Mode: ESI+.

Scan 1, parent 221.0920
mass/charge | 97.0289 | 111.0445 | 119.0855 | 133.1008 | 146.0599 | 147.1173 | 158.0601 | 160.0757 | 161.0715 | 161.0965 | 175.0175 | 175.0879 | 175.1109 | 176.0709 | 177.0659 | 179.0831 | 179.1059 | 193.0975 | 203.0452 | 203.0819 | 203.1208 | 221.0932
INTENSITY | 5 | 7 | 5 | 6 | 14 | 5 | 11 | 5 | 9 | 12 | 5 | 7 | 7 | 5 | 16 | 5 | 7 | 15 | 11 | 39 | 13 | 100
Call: The ion is C11H13N2O3+. Eluted at 2.1 min.
Peak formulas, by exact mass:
- 97.0289 = C5H5O2+
- 111.0445 = C6H7O2+
- 119.0855 = C9H11+
- 146.0599 = C9H8NO+ (loss of C2H5NO2)
- 158.0601 = C10H8NO+ (loss of CH5NO2)
- 160.0757 = C10H10NO+ (loss of CH3NO2)
- 161.0715 = C9H9N2O+ (loss of C2H4O2)
- 176.0709 = C10H10NO2+ (loss of CH3NO)
- 177.0659 = C9H9N2O2+ (loss of C2H4O)
- 193.0975 = C10H13N2O2+ (loss of CO)
- 203.0819 = C11H11N2O2+ (loss of H2O)
- 221.0932 = precursor

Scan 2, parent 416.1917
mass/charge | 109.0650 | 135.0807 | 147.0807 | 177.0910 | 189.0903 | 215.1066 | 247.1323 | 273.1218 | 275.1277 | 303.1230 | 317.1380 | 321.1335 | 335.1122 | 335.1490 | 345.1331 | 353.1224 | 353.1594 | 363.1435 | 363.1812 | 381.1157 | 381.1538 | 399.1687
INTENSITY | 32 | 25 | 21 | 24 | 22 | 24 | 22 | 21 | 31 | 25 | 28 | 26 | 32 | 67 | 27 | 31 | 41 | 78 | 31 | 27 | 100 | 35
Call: The ion is C19H30NO9+. Eluted at 4.8 min.
Peak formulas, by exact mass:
- 109.0650 = C7H9O+
- 147.0807 = C10H11O+
- 177.0910 = C11H13O2+
- 189.0903 = C12H13O2+
- 215.1066 = C14H15O2+
- 247.1323 = C15H19O3+
- 273.1218 = C12H19NO6+•
- 275.1277 = C16H19O4+
- 303.1230 = C17H19O5+
- 317.1380 = C18H21O5+ (loss of CH9NO4)
- 321.1335 = C17H21O6+ (loss of C2H9NO3)
- 335.1122 = C17H19O7+ (loss of C2H11NO2)
- 335.1490 = C18H23O6+ (loss of CH7NO3)
- 345.1331 = C19H21O6+ (loss of H9NO3)
- 353.1224 = C17H21O8+ (loss of C2H9NO)
- 353.1594 = C18H25O7+ (loss of CH5NO2)
- 363.1435 = C19H23O7+ (loss of 2 H2O + NH3)
- 381.1538 = C19H25O8+ (loss of H2O + NH3)

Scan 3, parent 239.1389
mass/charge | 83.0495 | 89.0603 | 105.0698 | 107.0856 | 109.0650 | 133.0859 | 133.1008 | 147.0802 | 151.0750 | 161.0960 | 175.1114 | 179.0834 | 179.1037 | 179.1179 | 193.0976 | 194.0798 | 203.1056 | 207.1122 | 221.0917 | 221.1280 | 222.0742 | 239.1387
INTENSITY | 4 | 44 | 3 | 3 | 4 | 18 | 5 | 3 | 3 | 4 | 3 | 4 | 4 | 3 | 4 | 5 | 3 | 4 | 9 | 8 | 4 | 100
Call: Likely formula C12H18N2O3 ([M+H]+, ion C12H19N2O3+). Eluted at 1.9 min.
Peak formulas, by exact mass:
- 83.0495 = C5H7O+
- 105.0698 = C8H9+
- 107.0856 = C8H11+
- 109.0650 = C7H9O+
- 147.0802 = C10H11O+ (loss of C2H8N2O2)
- 151.0750 = C9H11O2+ (loss of C3H8N2O)
- 179.1179 = C10H15N2O+ (loss of C2H4O2)
- 193.0976 = C10H13N2O2+ (loss of C2H6O)
- 207.1122 = C11H15N2O2+ (loss of CH4O)
- 221.1280 = C12H17N2O2+ (loss of H2O)
- 239.1387 = precursor
Ranked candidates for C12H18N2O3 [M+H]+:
- Secobarbital, C=CCC1(C(C)CCC)C(O)=NC(=O)N=C1O (16%)
- Flutimide, CC(C)C=C1N=C(CC(C)C)C(=O)N(O)C1=O (7%)
- not listed (77%)

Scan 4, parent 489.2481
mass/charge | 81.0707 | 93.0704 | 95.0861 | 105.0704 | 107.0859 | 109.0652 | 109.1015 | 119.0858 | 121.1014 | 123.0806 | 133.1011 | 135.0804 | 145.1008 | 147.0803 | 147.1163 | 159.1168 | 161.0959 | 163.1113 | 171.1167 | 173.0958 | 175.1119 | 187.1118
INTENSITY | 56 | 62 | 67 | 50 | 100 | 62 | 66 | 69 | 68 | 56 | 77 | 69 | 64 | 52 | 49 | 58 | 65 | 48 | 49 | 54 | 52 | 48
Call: The ion is C27H37O8+. Eluted at 8.6 min.
Peak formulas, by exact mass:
- 81.0707 = C6H9+
- 93.0704 = C7H9+
- 95.0861 = C7H11+
- 105.0704 = C8H9+
- 107.0859 = C8H11+
- 109.0652 = C7H9O+
- 109.1015 = C8H13+
- 119.0858 = C9H11+
- 147.0803 = C10H11O+
- 147.1163 = C11H15+
- 163.1113 = C11H15O+
- 171.1167 = C13H15+
- 175.1119 = C12H15O+
- 187.1118 = C13H15O+

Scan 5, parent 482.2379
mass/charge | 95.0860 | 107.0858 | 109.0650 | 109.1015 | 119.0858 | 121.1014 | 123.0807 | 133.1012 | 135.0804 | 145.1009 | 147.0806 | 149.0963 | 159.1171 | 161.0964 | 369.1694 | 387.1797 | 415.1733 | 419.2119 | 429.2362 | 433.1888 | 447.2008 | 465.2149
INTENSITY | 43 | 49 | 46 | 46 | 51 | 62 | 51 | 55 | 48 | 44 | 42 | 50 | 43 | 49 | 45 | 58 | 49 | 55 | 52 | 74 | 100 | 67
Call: The ion is C24H36NO9+. Eluted at 7.7 min.
Peak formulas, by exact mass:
- 95.0860 = C7H11+
- 107.0858 = C8H11+
- 109.0650 = C7H9O+
- 109.1015 = C8H13+
- 119.0858 = C9H11+
- 147.0806 = C10H11O+
- 369.1694 = C22H25O5+
- 387.1797 = C22H27O6+ (loss of C2H9NO3)
- 429.2362 = C21H35NO8+•
- 447.2008 = C24H31O8+ (loss of H2O + NH3)

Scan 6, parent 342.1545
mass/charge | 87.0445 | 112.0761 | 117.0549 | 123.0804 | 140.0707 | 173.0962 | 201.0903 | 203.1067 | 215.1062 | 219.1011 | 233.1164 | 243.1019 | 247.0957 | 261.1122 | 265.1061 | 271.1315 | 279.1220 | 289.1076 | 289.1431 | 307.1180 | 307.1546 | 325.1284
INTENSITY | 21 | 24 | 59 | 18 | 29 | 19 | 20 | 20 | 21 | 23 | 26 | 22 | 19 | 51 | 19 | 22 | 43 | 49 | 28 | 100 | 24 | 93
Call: The ion is C16H24NO7+. Eluted at 3.8 min.
Peak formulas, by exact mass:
- 87.0445 = C4H7O2+
- 117.0549 = C5H9O3+
- 201.0903 = C13H13O2+
- 203.1067 = C13H15O2+
- 215.1062 = C14H15O2+
- 219.1011 = C13H15O3+
- 243.1019 = C15H15O3+ (loss of CH9NO4)
- 261.1122 = C15H17O4+ (loss of CH7NO3)
- 279.1220 = C15H19O5+ (loss of CH5NO2)
- 289.1076 = C16H17O5+ (loss of 2 H2O + NH3)
- 307.1180 = C16H19O6+ (loss of H2O + NH3)
- 325.1284 = C16H21O7+ (loss of NH3)

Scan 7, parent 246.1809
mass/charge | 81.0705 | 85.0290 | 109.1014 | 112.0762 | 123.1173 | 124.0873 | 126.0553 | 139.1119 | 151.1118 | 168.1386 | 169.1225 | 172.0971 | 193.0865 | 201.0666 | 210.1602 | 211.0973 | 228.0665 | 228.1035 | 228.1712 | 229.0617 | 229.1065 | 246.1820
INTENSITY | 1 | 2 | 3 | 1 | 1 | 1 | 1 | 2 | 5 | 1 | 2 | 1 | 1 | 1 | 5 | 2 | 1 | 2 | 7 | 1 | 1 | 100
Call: Best ion formula, uncertain: C11H24N3O3+. Another ion of the same compound would help confirm this. Eluted at 2.9 min.
Peak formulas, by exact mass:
- 81.0705 = C6H9+
- 85.0290 = C4H5O2+
- 109.1014 = C8H13+
- 112.0762 = C6H10NO+
- 123.1173 = C9H15+
- 124.0873 = C6H10N3+
- 126.0553 = C6H8NO2+
- 139.1119 = C9H15O+
- 151.1118 = C10H15O+ (loss of CH9N3O2)
- 168.1386 = C10H18NO+ (loss of CH6N2O2)
- 169.1225 = C10H17O2+ (loss of CH7N3O)
- 172.0971 = C8H14NO3+ (loss of C3H10N2)
- 210.1602 = C11H20N3O+ (loss of 2 H2O)
- 228.1712 = C11H22N3O2+ (loss of H2O)
- 246.1820 = precursor

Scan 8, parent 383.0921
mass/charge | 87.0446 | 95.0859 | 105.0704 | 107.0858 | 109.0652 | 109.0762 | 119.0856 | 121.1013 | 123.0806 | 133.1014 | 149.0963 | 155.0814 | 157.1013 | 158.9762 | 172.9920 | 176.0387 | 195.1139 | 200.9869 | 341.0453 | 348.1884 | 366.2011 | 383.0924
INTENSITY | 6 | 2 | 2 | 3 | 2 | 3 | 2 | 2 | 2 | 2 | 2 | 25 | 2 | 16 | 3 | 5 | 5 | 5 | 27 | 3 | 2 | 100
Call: Likely formula C18H20Cl2N2O3 ([M+H]+, ion C18H21Cl2N2O3+). Eluted at 7.7 min.
Peak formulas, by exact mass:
- 87.0446 = C4H7O2+
- 95.0859 = C7H11+
- 105.0704 = C8H9+
- 107.0858 = C8H11+
- 109.0652 = C7H9O+
- 109.0762 = C6H9N2+
- 119.0856 = C9H11+
- 155.0814 = C7H11N2O2+
- 157.1013 = C12H13+
- 158.9762 = C7H5Cl2+
- 172.9920 = C8H7Cl2+
- 176.0387 = C11H9Cl+•
- 200.9869 = C9H7Cl2O+
- 341.0453 = C15H15Cl2N2O3+ (loss of C3H6)
- 383.0924 = precursor

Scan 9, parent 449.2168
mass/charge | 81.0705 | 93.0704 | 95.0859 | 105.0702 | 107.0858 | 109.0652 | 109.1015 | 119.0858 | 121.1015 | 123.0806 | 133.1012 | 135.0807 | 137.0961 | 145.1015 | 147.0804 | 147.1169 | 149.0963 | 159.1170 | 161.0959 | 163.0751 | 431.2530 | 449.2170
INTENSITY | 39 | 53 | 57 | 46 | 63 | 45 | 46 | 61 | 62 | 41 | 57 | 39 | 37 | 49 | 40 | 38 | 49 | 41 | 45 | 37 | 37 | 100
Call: Likely formula C24H32O8 ([M+H]+, ion C24H33O8+). Eluted at 8.6 min.
Peak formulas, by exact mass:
- 81.0705 = C6H9+
- 93.0704 = C7H9+
- 95.0859 = C7H11+
- 105.0702 = C8H9+
- 107.0858 = C8H11+
- 109.0652 = C7H9O+
- 109.1015 = C8H13+
- 119.0858 = C9H11+
- 137.0961 = C9H13O+
- 147.0804 = C10H11O+
- 147.1169 = C11H15+
- 163.0751 = C10H11O2+
- 449.2170 = precursor

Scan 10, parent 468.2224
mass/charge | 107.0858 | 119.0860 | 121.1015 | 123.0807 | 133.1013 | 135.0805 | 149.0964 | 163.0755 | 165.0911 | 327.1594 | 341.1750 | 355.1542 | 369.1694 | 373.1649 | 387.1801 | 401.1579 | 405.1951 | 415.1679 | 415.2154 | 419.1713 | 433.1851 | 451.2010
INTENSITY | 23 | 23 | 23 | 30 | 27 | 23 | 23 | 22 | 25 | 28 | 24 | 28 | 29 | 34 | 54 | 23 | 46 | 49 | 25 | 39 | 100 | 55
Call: Likely formula C23H30O9 ([M+NH4]+, ion C23H34NO9+). Eluted at 6.7 min.
Peak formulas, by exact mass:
- 107.0858 = C8H11+
- 119.0860 = C9H11+
- 163.0755 = C10H11O2+
- 165.0911 = C10H13O2+
- 327.1594 = C20H23O4+
- 341.1750 = C21H25O4+
- 355.1542 = C21H23O5+
- 369.1694 = C22H25O5+ (loss of CH9NO4)
- 373.1649 = C21H25O6+ (loss of C2H9NO3)
- 387.1801 = C22H27O6+ (loss of CH7NO3)
- 419.1713 = C22H27O8+ (loss of CH7NO)
- 433.1851 = C23H29O8+ (loss of H2O + NH3)

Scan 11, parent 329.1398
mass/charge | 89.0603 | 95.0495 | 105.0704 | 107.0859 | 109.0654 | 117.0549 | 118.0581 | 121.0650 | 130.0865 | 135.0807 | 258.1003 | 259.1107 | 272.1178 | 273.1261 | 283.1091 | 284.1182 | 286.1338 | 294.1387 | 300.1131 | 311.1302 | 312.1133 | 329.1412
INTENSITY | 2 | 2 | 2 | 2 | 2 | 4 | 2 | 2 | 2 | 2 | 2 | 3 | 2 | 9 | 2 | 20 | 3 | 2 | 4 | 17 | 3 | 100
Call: Best ion formula, uncertain: C20H17N4O+. Eluted at 3.8 min.
Peak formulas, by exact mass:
- 95.0495 = C6H7O+
- 105.0704 = C8H9+
- 107.0859 = C8H11+
- 109.0654 = C7H9O+
- 121.0650 = C8H9O+
- 259.1107 = C17H13N3+•
- 272.1178 = C18H14N3+ (loss of C2H3NO)
- 273.1261 = C18H15N3+•
- 284.1182 = C19H14N3+ (loss of CH3NO)
- 286.1338 = C19H16N3+ (loss of HNCO)
- 300.1131 = C19H14N3O+ (loss of CH3N)
- 311.1302 = C20H15N4+ (loss of H2O)
- 312.1133 = C20H14N3O+ (loss of NH3)
- 329.1412 = precursor

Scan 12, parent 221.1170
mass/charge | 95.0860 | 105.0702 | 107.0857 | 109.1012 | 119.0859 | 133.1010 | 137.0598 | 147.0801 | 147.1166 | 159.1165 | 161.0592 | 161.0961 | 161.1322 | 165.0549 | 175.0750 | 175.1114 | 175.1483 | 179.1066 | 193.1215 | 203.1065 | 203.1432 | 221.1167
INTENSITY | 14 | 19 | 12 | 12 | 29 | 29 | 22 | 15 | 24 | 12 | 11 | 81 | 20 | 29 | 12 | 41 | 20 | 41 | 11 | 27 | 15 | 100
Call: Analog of Eremofortin B (C=C(C)C1CC2(C)C(=CC1=O)C1OC1C(O)C2C); mass difference -28.0313, -C2H4. Ion C13H17O3+, neutral C13H16O3. Treat the relationship as a lead only. Eluted at 0.1 min.
Peak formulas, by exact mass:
- 95.0860 = C7H11+
- 105.0702 = C8H9+
- 107.0857 = C8H11+
- 119.0859 = C9H11+
- 137.0598 = C8H9O2+ (loss of C5H8O)
- 147.0801 = C10H11O+ (loss of C3H6O2)
- 147.1166 = C11H15+ (loss of C2H2O3)
- 161.0592 = C10H9O2+ (loss of C3H8O)
- 165.0549 = C9H9O3+ (loss of C4H8)
- 175.1114 = C12H15O+ (loss of CH2O2)
- 179.1066 = C11H15O2+ (loss of C2H2O)
- 193.1215 = C12H17O2+ (loss of CO)
- 203.1065 = C13H15O2+ (loss of H2O)
- 221.1167 = precursor

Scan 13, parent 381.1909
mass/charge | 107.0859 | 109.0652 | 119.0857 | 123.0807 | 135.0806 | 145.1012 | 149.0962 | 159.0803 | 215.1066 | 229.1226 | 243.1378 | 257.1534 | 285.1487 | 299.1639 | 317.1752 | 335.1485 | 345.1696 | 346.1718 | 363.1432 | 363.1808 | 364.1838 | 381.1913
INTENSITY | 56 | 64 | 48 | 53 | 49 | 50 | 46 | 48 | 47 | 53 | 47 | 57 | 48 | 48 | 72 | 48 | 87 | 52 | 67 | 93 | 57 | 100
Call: Likely formula C20H28O7 ([M+H]+, ion C20H29O7+). Eluted at 6.0 min.
Peak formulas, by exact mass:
- 107.0859 = C8H11+
- 109.0652 = C7H9O+
- 119.0857 = C9H11+
- 159.0803 = C11H11O+
- 215.1066 = C14H15O2+
- 229.1226 = C15H17O2+
- 243.1378 = C16H19O2+
- 257.1534 = C17H21O2+
- 285.1487 = C18H21O3+ (loss of C2H8O4)
- 299.1639 = C19H23O3+ (loss of CH6O4)
- 317.1752 = C19H25O4+ (loss of CH2O2 + H2O)
- 335.1485 = C18H23O6+ (loss of C2H6O)
- 345.1696 = C20H25O5+ (loss of 2 H2O)
- 363.1808 = C20H27O6+ (loss of H2O)
- 381.1913 = precursor

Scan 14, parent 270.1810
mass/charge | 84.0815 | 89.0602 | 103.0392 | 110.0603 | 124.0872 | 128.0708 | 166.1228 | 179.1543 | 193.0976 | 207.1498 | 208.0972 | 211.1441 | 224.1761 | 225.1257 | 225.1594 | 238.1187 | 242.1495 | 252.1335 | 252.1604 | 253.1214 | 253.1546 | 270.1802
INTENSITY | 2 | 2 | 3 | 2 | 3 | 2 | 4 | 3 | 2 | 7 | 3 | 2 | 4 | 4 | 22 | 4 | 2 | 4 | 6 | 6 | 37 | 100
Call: The ion is C13H24N3O3+. Eluted at 2.2 min.
Peak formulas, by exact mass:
- 84.0815 = C5H10N+
- 103.0392 = C4H7O3+
- 110.0603 = C6H8NO+
- 124.0872 = C6H10N3+
- 128.0708 = C6H10NO2+
- 166.1228 = C10H16NO+
- 179.1543 = C11H19N2+ (loss of C2H5NO3)
- 193.0976 = C10H13N2O2+ (loss of C3H11NO)
- 207.1498 = C12H19N2O+ (loss of CH5NO2)
- 211.1441 = C11H19N2O2+ (loss of C2H5NO)
- 224.1761 = C12H22N3O+ (loss of CH2O2)
- 225.1594 = C12H21N2O2+ (loss of CH3NO)
- 242.1495 = C11H20N3O3+ (loss of C2H4)
- 253.1546 = C13H21N2O3+ (loss of NH3)
- 270.1802 = precursor

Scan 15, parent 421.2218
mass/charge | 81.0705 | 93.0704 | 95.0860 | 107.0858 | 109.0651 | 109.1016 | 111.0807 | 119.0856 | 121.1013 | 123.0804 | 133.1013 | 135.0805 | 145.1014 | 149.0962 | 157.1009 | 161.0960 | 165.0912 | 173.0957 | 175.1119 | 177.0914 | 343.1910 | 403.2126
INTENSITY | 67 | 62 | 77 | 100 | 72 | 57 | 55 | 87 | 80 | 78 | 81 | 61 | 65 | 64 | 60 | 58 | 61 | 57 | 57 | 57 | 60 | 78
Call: The ion is C23H33O7+. Eluted at 8.7 min.
Peak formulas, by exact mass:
- 81.0705 = C6H9+
- 93.0704 = C7H9+
- 95.0860 = C7H11+
- 107.0858 = C8H11+
- 109.0651 = C7H9O+
- 109.1016 = C8H13+
- 111.0807 = C7H11O+
- 119.0856 = C9H11+
- 157.1009 = C12H13+
- 165.0912 = C10H13O2+
- 175.1119 = C12H15O+
- 177.0914 = C11H13O2+
- 343.1910 = C21H27O4+ (loss of C2H6O3)
- 403.2126 = C23H31O6+ (loss of H2O)

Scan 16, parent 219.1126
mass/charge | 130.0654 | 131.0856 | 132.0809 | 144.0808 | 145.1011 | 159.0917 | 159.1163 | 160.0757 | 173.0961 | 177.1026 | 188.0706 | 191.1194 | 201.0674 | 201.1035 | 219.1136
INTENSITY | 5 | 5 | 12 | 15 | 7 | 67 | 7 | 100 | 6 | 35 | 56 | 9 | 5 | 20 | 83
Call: Likely formula C12H14N2O2 ([M+H]+, ion C12H15N2O2+). Eluted at 3.9 min.
Peak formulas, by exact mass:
- 130.0654 = C9H8N+ (loss of C3H7NO2)
- 131.0856 = C10H11+ (loss of C2H4N2O2)
- 132.0809 = C9H10N+ (loss of C3H5NO2)
- 144.0808 = C10H10N+ (loss of C2H5NO2)
- 159.0917 = C10H11N2+ (loss of C2H4O2)
- 160.0757 = C10H10NO+ (loss of C2H5NO)
- 177.1026 = C10H13N2O+ (loss of C2H2O)
- 188.0706 = C11H10NO2+ (loss of CH5N)
- 219.1136 = precursor
Ranked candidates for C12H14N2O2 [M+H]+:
- N-Acetylserotonin, CC(=O)NCCc1c[nH]c2ccc(O)cc12 (11%)
- 3a-acetoxyl-1,2,3,3a,8,8a-hexahydropyrrolo-[2,3-b]indol, CC(=O)OC12CCNC1Nc1ccccc12 (3%)
- not listed (86%)

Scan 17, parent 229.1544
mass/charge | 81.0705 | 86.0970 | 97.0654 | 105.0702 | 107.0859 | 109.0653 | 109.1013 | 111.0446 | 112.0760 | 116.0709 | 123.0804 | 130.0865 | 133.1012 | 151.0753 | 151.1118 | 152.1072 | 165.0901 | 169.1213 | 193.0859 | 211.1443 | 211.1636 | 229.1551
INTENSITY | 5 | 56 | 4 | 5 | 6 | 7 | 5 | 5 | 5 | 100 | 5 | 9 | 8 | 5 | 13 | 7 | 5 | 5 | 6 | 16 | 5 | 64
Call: Likely formula C11H20N2O3 ([M+H]+, ion C11H21N2O3+). Class: Carboxylic acids and derivatives. Eluted at 2.6 min.
Peak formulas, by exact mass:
- 81.0705 = C6H9+
- 86.0970 = C5H12N+
- 97.0654 = C6H9O+
- 105.0702 = C8H9+
- 107.0859 = C8H11+
- 109.0653 = C7H9O+
- 109.1013 = C8H13+
- 111.0446 = C6H7O2+
- 112.0760 = C6H10NO+
- 116.0709 = C5H10NO2+
- 130.0865 = C6H12NO2+ (loss of C5H9NO)
- 151.0753 = C9H11O2+ (loss of C2H10N2O)
- 151.1118 = C10H15O+ (loss of CH6N2O2)
- 152.1072 = C9H14NO+ (loss of C2H7NO2)
- 211.1443 = C11H19N2O2+ (loss of H2O)
- 229.1551 = precursor

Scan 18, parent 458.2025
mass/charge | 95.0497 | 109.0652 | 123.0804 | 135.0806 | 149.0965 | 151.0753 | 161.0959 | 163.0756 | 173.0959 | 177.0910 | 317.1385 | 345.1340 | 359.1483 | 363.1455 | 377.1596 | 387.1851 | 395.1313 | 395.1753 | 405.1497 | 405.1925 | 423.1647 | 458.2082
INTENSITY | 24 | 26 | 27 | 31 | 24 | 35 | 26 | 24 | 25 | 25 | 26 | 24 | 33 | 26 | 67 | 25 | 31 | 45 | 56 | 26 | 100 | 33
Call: Likely formula C21H28O10 ([M+NH4]+, ion C21H32NO10+). Eluted at 5.2 min.
Peak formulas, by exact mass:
- 95.0497 = C6H7O+
- 109.0652 = C7H9O+
- 151.0753 = C9H11O2+
- 163.0756 = C10H11O2+
- 177.0910 = C11H13O2+
- 317.1385 = C18H21O5+
- 345.1340 = C19H21O6+
- 359.1483 = C20H23O6+ (loss of CH9NO4)
- 377.1596 = C20H25O7+ (loss of CH7NO3)
- 423.1647 = C21H27O9+ (loss of H2O + NH3)

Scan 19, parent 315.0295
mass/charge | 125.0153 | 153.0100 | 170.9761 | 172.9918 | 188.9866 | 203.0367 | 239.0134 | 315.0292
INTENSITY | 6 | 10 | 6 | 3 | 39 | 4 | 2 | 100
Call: Likely formula C13H12Cl2N2O3 ([M+H]+, ion C13H13Cl2N2O3+). Eluted at 5.3 min.
Peak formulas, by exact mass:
- 125.0153 = C7H6Cl+
- 153.0100 = C8H6ClO+
- 170.9761 = C8H5Cl2+
- 172.9918 = C8H7Cl2+
- 188.9866 = C8H7Cl2O+
- 203.0367 = C11H8ClN2+
- 239.0134 = C11H9Cl2N2+ (loss of C2H4O3)
- 315.0292 = precursor
Ranked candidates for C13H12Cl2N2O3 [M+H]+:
- O=C(CO)OC(Cn1ccnc1)c1ccc(Cl)cc1Cl (in silico) (17%)
- 2-[1-(2,4-dichlorophenyl)-2-imidazol-1-ylethoxy]acetic acid, O=C(O)COC(Cn1ccnc1)c1ccc(Cl)cc1Cl (8%)
- not listed (75%)

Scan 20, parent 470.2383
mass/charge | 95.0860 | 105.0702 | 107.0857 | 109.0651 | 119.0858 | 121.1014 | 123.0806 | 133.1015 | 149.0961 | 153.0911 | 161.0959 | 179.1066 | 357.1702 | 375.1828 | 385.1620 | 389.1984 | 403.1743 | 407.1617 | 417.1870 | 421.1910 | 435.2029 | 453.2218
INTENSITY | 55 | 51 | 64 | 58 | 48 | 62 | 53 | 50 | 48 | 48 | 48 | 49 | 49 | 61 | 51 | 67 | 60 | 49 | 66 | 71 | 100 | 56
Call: The ion is C23H36NO9+. Eluted at 7.6 min.
Peak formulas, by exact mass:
- 95.0860 = C7H11+
- 105.0702 = C8H9+
- 107.0857 = C8H11+
- 109.0651 = C7H9O+
- 119.0858 = C9H11+
- 153.0911 = C9H13O2+
- 179.1066 = C11H15O2+
- 357.1702 = C21H25O5+
- 403.1743 = C22H27O7+ (loss of CH9NO2)
- 435.2029 = C23H31O8+ (loss of H2O + NH3)

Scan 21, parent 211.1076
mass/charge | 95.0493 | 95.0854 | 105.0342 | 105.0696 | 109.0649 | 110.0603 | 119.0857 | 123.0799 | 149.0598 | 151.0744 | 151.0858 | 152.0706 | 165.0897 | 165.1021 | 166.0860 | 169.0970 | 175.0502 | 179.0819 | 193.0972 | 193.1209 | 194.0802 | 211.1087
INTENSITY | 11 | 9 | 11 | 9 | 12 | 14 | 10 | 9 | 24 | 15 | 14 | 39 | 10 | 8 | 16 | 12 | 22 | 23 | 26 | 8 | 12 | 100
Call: The ion is C10H15N2O3+. Eluted at 1.4 min.
Peak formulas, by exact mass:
- 95.0493 = C6H7O+
- 95.0854 = C7H11+
- 105.0342 = C7H5O+
- 105.0696 = C8H9+
- 109.0649 = C7H9O+
- 110.0603 = C6H8NO+
- 119.0857 = C9H11+ (loss of CH4N2O3)
- 149.0598 = C9H9O2+ (loss of CH6N2O)
- 151.0858 = C8H11N2O+ (loss of C2H4O2)
- 152.0706 = C8H10NO2+ (loss of C2H5NO)
- 165.1021 = C9H13N2O+ (loss of CH2O2)
- 166.0860 = C9H12NO2+ (loss of CH3NO)
- 169.0970 = C8H13N2O2+ (loss of C2H2O)
- 179.0819 = C9H11N2O2+ (loss of CH4O)
- 193.0972 = C10H13N2O2+ (loss of H2O)
- 211.1087 = precursor

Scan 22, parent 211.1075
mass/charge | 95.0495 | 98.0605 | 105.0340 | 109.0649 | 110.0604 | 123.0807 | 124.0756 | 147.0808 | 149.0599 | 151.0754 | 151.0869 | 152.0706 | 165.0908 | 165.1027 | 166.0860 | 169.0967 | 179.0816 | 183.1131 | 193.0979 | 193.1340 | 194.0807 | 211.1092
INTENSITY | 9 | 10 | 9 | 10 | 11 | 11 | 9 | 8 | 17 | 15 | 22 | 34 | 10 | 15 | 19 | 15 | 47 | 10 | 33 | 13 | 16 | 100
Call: Likely formula C10H14N2O3 ([M+H]+, ion C10H15N2O3+). Eluted at 2.0 min.
Peak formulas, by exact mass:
- 95.0495 = C6H7O+
- 98.0605 = C5H8NO+
- 105.0340 = C7H5O+
- 109.0649 = C7H9O+
- 110.0604 = C6H8NO+
- 124.0756 = C7H10NO+ (loss of C3H5NO2)
- 149.0599 = C9H9O2+ (loss of CH6N2O)
- 151.0754 = C9H11O2+ (loss of CH4N2O)
- 151.0869 = C8H11N2O+ (loss of C2H4O2)
- 152.0706 = C8H10NO2+ (loss of C2H5NO)
- 165.1027 = C9H13N2O+ (loss of CH2O2)
- 166.0860 = C9H12NO2+ (loss of CH3NO)
- 169.0967 = C8H13N2O2+ (loss of C2H2O)
- 179.0816 = C9H11N2O2+ (loss of CH4O)
- 183.1131 = C9H15N2O2+ (loss of CO)
- 193.0979 = C10H13N2O2+ (loss of H2O)
- 194.0807 = C10H12NO3+ (loss of NH3)
- 211.1092 = precursor
Ranked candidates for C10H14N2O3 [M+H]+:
- Aprobarbital, C=CCC1(C(C)C)C(=O)NC(=O)NC1=O (45%)
- COc1cc(CNNC(C)=O)ccc1O (5%)
- 2-amino-N-[2-(3,4-dihydroxyphenyl)ethyl]acetamide, NCC(=O)NCCc1ccc(O)c(O)c1 (4%)
- Crotarbital, CC=CCC1(CC)C(=O)NC(=O)NC1=O (4%)
- not listed (42%)

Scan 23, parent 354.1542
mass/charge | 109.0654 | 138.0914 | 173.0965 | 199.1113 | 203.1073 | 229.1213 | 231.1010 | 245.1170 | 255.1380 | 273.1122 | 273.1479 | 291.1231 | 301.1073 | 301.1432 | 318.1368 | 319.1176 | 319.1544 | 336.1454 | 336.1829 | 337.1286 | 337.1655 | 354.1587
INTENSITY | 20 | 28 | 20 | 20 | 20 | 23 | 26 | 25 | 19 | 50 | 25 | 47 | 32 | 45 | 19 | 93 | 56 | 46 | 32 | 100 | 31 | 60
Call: The ion is C17H24NO7+. Eluted at 4.2 min.
Peak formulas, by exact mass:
- 109.0654 = C7H9O+
- 199.1113 = C14H15O+
- 203.1073 = C13H15O2+
- 231.1010 = C14H15O3+
- 245.1170 = C15H17O3+
- 273.1122 = C16H17O4+ (loss of CH7NO3)
- 291.1231 = C16H19O5+ (loss of CH5NO2)
- 301.1073 = C17H17O5+ (loss of 2 H2O + NH3)
- 319.1176 = C17H19O6+ (loss of H2O + NH3)
- 336.1454 = C17H22NO6+ (loss of H2O)
- 337.1286 = C17H21O7+ (loss of NH3)
- 354.1587 = precursor

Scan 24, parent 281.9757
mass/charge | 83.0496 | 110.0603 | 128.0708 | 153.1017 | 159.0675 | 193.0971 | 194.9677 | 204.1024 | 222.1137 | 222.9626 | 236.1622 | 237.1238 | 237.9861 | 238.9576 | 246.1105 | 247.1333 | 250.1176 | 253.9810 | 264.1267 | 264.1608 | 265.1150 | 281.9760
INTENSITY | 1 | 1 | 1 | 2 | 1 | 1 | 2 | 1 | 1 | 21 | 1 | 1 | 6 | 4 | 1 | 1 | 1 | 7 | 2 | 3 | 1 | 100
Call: Likely formula C11H8BrNO3 ([M+H]+, ion C11H9BrNO3+). Eluted at 2.9 min.
Peak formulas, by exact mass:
- 83.0496 = C5H7O+
- 194.9677 = C8H6BrN+•
- 222.9626 = C9H6BrNO+•
- 237.9861 = C10H9BrNO+ (loss of CO2)
- 238.9576 = C9H6BrNO2+•
- 253.9810 = C10H9BrNO2+ (loss of CO)
- 281.9760 = precursor

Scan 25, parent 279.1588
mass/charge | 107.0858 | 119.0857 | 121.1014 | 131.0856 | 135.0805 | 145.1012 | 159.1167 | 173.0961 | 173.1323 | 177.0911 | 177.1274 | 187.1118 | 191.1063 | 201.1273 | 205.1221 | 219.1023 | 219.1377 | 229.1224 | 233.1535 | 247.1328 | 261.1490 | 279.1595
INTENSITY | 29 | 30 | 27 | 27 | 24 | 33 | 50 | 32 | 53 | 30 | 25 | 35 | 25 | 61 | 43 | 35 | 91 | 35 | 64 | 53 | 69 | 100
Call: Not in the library, but it fragments like a known compound (CC(C(=O)O)=C1CCC2(C)CCC(=O)C(C)C2C1=O) offset by +14.0157 = +CH2. Formula C16H22O4, [M+H]+. The scaffold is a hypothesis. Eluted at 8.5 min.
Peak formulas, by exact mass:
- 107.0858 = C8H11+
- 119.0857 = C9H11+
- 131.0856 = C10H11+
- 173.1323 = C13H17+
- 177.0911 = C11H13O2+
- 177.1274 = C12H17O+
- 187.1118 = C13H15O+ (loss of C3H8O3)
- 191.1063 = C12H15O2+ (loss of C4H8O2)
- 201.1273 = C14H17O+ (loss of C2H6O3)
- 205.1221 = C13H17O2+ (loss of C3H6O2)
- 219.1377 = C14H19O2+ (loss of C2H4O2)
- 229.1224 = C15H17O2+ (loss of CH6O2)
- 233.1535 = C15H21O2+ (loss of CH2O2)
- 247.1328 = C15H19O3+ (loss of CH4O)
- 261.1490 = C16H21O3+ (loss of H2O)
- 279.1595 = precursor

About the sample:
Source given for the study: environmental samples
MS platform: Q Exactive
Preparation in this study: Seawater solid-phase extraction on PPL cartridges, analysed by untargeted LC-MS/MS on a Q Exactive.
Material: coastal sea water DOM
Extract: PPL solid-phase extraction
Title: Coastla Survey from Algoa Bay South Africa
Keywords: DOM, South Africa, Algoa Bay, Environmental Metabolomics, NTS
